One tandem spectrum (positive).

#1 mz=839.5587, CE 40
strong (>30%): 654.5531
medium (5-30%): 67.0550 [C5H7+] 71.0863 [C5H11+] 79.0548 [C6H7+] 81.0705 [C6H9+] 86.0970 88.0398 91.0548 [C7H7+] 93.0701 [C7H9+] 95.0859 [C7H11+] 105.0701 [C8H9+] 109.1014 [C8H13+] 117.0701 [C9H9+] 119.0857 [C9H11+] 131.0856 [C10H11+] 184.0730 653.5468 780.4984
Annotation: The ion is C48H81NaO8P+. This ion alone may not settle the call. (p = 0.96). It comes off at 7.3 min.

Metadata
Species: Mus musculus
Mass spectrometer: Thermo Q Exactive Plus Orbitrap
Sample: time: 3 days post-surgery; material: heart; method: positive ion mode, reversed phase C18; genotype: Fgf21 floxed control (wild type); treatment: sham surgery (control); timepoint: 3 Days
Project: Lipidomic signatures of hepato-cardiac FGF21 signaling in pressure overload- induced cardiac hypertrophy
